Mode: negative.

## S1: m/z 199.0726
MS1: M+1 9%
82.0299 9 "C4H4NO- (loss of C4H7NO3)"; 84.0455 3; 88.0404 12 "C3H6NO2- (loss of C5H5NO2)"; 99.0564 8 "C4H7N2O- (loss of C4H4O3)"; 110.0248 1; 112.0408 2; 112.0770 1; 126.0435 2; 127.0514 12 "C5H7N2O2- (loss of C3H4O2)"; 127.0878 3; 142.9467 1; 155.0827 88 "C7H11N2O2- (loss of CO2)"; 156.0863 1; 181.0624 1; 199.0726 100 "C8H11N2O4- (precursor)"
Call: Composition C8H11N2O4-; not identified further. Likely class: Carboxylic acids and derivatives. Confidence 1.00. Elutes at 68 s. CE 30.

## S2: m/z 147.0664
57.0345 12 "C3H5O- (loss of C3H6O3)"; 59.0138 100 "C2H3O2- (loss of C4H8O2)"; 85.0295 20 "C4H5O2- (loss of C2H6O2)"; 87.0088 33 "C3H3O3- (loss of C3H8O)"; 101.0244 3; 103.0401 5 "C4H7O3- (loss of C2H4O)"; 105.0191 1; 129.0194 12; 147.0663 18 "C6H11O4- (precursor)"
Call: Composition C6H11O4-; not identified further. Confidence 1.00. Elutes at 68 s. CE 30.

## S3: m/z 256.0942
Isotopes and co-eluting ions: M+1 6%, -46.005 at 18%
70.0298 5 "C3H4NO- (loss of C7H10N2O4)"; 73.0297 4 "C3H5O2- (loss of C7H9N3O3)"; 88.0404 62 "C3H6NO2- (loss of C7H8N2O3)"; 112.0404 4 "C5H6NO2- (loss of C5H8N2O3)"; 117.0194 60 "C4H5O4- (loss of C6H9N3O)"; 123.0562 6 "C6H7N2O- (loss of C4H7NO4)"; 124.0405 14 "C6H6NO2- (loss of C4H8N2O3)"; 127.0514 7 "C5H7N2O2- (loss of C5H7NO3)"; 128.0354 17 "C5H6NO3- (loss of C5H8N2O2)"; 141.0670 25 "C6H9N2O2- (loss of C4H5NO3)"; 155.0827 12 "C7H11N2O2- (loss of C3H3NO3)"; 167.0464 100 "C7H7N2O3- (loss of C3H7NO2)"; 168.0299 4; 194.0928 4 "C9H12N3O2- (loss of CH2O3)"; 195.0779 5 "C9H11N2O3- (loss of CH3NO2)"; 212.1043 36 "C9H14N3O3- (loss of CO2)"; 238.0836 6 "C10H12N3O4- (loss of H2O)"; 256.0941 60 "C10H14N3O5- (precursor)"
Call: Composition C10H14N3O5-; not identified further. Confidence 1.00. Elutes at 68 s. CE 30.

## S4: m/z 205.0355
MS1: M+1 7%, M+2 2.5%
71.0502 17 "C4H7O- (loss of C3H2O6)"; 87.0088 35 "C3H3O3- (loss of C4H6O4)"; 99.0452 16 "C5H7O2- (loss of C2H2O5)"; 101.0244 18 "C4H5O3- (loss of C3H4O4)"; 115.0402 2; 125.0244 100 "C6H5O3- (loss of CH4O4)"; 126.0281 1; 130.9983 2; 143.0350 4 "C6H7O4- (loss of CH2O3)"; 169.0150 3 "C7H5O5- (loss of 2 H2O)"; 187.0251 6 "C7H7O6- (loss of H2O)"; 205.0354 17 "C7H9O7- (precursor)"
Call: Neutral formula C7H10O7 ([M-H]-); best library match 2-methylcitrate, SMILES CC(C(=O)O)C(O)(CC(=O)O)C(=O)O. Class: Carboxylic acids and derivatives. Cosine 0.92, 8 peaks. Elutes at 70 s. CE 30.

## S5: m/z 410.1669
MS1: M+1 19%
73.0296 11 "C3H5O2-"; 86.0247 4; 101.0249 6 "C4H5O3-"; 106.8458 3; 117.0194 100 "C4H5O4-"; 130.0874 71 "C6H12NO2-"; 139.0892 3; 167.0380 3; 168.0307 3; 202.1081 15 "C9H16NO4-"; 206.9621 3; 259.1301 7
Call: Level 4: C16H28NO11-. Elutes at 69 s. CE 30.

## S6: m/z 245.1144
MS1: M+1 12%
82.0301 1; 88.0404 5; 89.0435 2; 96.9697 3; 98.0247 4; 100.0401 2 "C4H6NO2- (loss of C6H11NO3)"; 102.0563 1 "C4H8NO2- (loss of C6H9NO3)"; 116.0717 100 "C5H10NO2- (loss of C5H7NO3)"; 117.0751 1; 128.0354 19 "C5H6NO3- (loss of C5H11NO2)"; 129.1034 2; 146.0460 4 "C5H8NO4- (loss of C5H9NO)"; 157.1348 13 "C8H17N2O- (loss of C2O4)"; 166.0871 4; 183.1140 24 "C9H15N2O2- (loss of CH2O3)"; 201.1234 6; 227.1038 28 "C10H15N2O4- (loss of H2O)"; 245.1126 20 "C10H17N2O5- (precursor)"
Call: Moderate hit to Val-Glu, OC(=O)CCC(NC(=O)C(N)C(C)C)C(=O)O; C10H18N2O5 as [M-H]-. The formula is firmer than the structure. (Carboxylic acids and derivatives). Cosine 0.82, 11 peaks. Elutes at 69 s. CE 30.

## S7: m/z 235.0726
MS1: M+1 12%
72.0091 9 "C2H2NO2- (loss of C9H9NO2)"; 86.0247 10 "C3H4NO2- (loss of C8H7NO2)"; 101.9410 4; 120.0456 3; 130.0660 3; 131.0376 6; 134.0611 4 "C8H8NO- (loss of C3H3NO3)"; 144.0455 7 "C9H6NO- (loss of C2H5NO3)"; 145.9309 4; 146.0612 21 "C9H8NO- (loss of C2H3NO3)"; 148.0405 100 "C8H6NO2- (loss of C3H5NO2)"; 155.0826 3; 173.0721 35 "C10H9N2O- (loss of CH2O3)"; 190.0511 23 "C10H8NO3- (loss of CH3NO)"; 191.0825 2; 199.0719 3; 217.0618 10 "C11H9N2O3- (loss of H2O)"; 235.0726 34 "C11H11N2O4- (precursor)"
Call: Likely formula C11H12N2O4 ([M-H]-, ion C11H11N2O4-). Confidence 1.00. Elutes at 69 s. CE 30.
Ranked candidates for C11H12N2O4 [M-H]-: Formylkynurenine, NC(CC(=O)c1ccccc1NC=O)C(=O)O, p=0.36; 3-(3-hydroxy-2-oxo-2,3-dihydro-1H-indol-3-yl)-alanine, NC(CC1(O)C(=O)Nc2ccccc21)C(=O)O, p=0.24; 2-amino-3-(1-hydroxy-2-oxo-3H-indol-3-yl)propanoic acid, NC(CC1C(=O)N(O)c2ccccc21)C(=O)O, p=0.10; O=C(O)C1CC2(O)c3ccccc3NC2(O)N1, p=0.09; O=C(O)C1CC2c3ccccc3N(O)C2(O)N1, p=0.08; not listed, p=0.13

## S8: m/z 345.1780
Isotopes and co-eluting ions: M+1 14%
74.0247 36 "C2H4NO2-"; 78.9592 16; 96.0091 11 "C4H2NO2-"; 104.0354 24 "C3H6NO3-"; 114.0196 12 "C4H4NO3-"; 127.0515 26 "C5H7N2O2-"; 131.0469 12 "C4H7N2O3-"; 150.0422 19; 151.0466 12; 186.1251 31 "C8H16N3O2- (loss of C6H9NO4)"; 209.0927 12 "C10H13N2O3- (loss of C4H12N2O3)"; 211.0013 32; 230.1503 12 "C10H20N3O3- (loss of C4H5NO3)"; 240.1356 100 "C11H18N3O3- (loss of C3H7NO3)"; 253.0833 62 "C11H13N2O5- (loss of C3H12N2O)"; 258.1473 16; 315.1672 68 "C13H23N4O5- (loss of CH2O)"; 345.1762 33 "C14H25N4O6- (precursor)"
Call: Likely formula C14H26N4O6 ([M-H]-, ion C14H25N4O6-). Confidence 0.99. Elutes at 69 s. CE 30.

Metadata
Organism: Lacticaseibacillus casei
Acquired on: Thermo Orbitrap Exploris 120
Study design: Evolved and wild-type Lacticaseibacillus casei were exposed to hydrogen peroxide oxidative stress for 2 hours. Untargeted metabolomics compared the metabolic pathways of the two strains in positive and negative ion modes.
Genotype: evolved strain
Material: bacterial cells
Dose: 1.5 mM
Medium: MRS
Treatment: hydrogen peroxide oxidative stress
Time: 2 hours
Method: negative ion mode, reversed phase
Dataset: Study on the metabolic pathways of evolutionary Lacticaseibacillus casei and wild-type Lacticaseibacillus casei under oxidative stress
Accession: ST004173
